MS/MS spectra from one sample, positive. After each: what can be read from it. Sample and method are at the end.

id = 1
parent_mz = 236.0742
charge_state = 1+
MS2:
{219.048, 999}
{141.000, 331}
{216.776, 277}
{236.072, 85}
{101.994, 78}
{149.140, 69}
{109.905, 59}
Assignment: Composition C12H14NO2S+; not identified further. Estimated probability 1.00. Elutes at 813 s. Collision energy 30.

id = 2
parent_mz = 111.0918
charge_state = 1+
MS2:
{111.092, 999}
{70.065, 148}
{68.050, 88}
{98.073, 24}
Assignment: Composition C6H11N2+; not identified further. Estimated probability 0.99. Elutes at 814 s. Collision energy 30.

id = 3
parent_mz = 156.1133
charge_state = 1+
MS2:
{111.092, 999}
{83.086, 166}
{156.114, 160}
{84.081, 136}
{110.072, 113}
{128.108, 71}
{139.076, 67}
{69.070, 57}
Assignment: Composition C7H14N3O+; not identified further. Estimated probability 0.98. Elutes at 814 s. Collision energy 30.

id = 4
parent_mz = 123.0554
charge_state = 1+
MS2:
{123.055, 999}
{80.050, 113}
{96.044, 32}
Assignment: C6H6N2O, seen as [M+H]+; assigned to Nicotinamide, NC(=O)c1cccnc1. Likely class: Pyridines and derivatives. Estimated probability 0.93. Elutes at 814 s. Collision energy 30.
Possible structures for C6H6N2O [M+H]+ (probability): Nicotinamide, NC(=O)c1cccnc1, p=93%; Isonicotinamide, NC(=O)c1ccncc1, p=4%; not listed, p=3%

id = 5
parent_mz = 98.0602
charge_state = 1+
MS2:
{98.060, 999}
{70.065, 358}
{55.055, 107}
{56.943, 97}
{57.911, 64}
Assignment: Composition C5H8NO+; not identified further. May be an in-source fragment. Estimated probability 1.00. Elutes at 814 s. Collision energy 30.

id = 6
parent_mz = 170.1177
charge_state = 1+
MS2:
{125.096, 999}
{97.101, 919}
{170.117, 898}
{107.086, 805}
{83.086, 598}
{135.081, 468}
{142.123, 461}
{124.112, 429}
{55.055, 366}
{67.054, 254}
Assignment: Composition C9H16NO2+; not identified further. Estimated probability 1.00. Elutes at 815 s. Collision energy 30.

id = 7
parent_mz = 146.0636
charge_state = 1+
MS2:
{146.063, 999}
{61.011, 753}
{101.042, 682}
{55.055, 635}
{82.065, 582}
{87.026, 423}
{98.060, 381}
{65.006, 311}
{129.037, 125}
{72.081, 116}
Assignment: Composition C6H12NOS+; not identified further. Likely class: Sulfoxides. Estimated probability 1.00. Elutes at 815 s. Collision energy 30.

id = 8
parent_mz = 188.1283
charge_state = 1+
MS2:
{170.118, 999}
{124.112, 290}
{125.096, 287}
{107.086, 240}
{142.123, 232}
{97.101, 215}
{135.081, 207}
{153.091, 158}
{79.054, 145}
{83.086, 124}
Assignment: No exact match. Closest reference: Azelaic acid, O=C(O)CCCCCCCC(=O)O ([M+H]+ 189.1121), shifted by -0.9840 (+HN -O). Likely C9H17NO3, observed as [M+H]+. The formula is firmer than the structure. Elutes at 816 s. Collision energy 30.

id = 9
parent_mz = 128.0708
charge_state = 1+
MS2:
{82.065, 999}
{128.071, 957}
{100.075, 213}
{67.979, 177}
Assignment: Composition C6H10NO2+; not identified further. Likely class: Carboxylic acids and derivatives. Estimated probability 0.98. Elutes at 817 s. Collision energy 30.

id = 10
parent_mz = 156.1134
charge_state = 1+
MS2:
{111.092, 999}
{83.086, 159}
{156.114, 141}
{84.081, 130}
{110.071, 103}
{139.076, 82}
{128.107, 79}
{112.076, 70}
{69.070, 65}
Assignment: Composition C7H14N3O+; not identified further. Likely class: Carboxylic acids and derivatives. Estimated probability 0.98. Elutes at 817 s. Collision energy 30.

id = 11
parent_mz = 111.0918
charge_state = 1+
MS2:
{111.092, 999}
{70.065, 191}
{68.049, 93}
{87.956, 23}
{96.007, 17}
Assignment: Composition C6H11N2+; not identified further. Estimated probability 0.99. Elutes at 817 s. Collision energy 30.

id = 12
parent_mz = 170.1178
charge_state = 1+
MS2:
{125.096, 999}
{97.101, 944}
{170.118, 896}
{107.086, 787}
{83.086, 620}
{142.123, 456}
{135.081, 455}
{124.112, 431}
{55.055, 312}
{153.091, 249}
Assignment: Composition C9H16NO2+; not identified further. Estimated probability 1.00. Elutes at 818 s. Collision energy 30.

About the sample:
Sample origin: Arabidopsis thaliana
Acquired on: Thermo Q Exactive HF hybrid Orbitrap
Material: plant tissue
Method: HILIC amide, positive mode
Project: Arabidopsis Nit1 knockout metabolomics
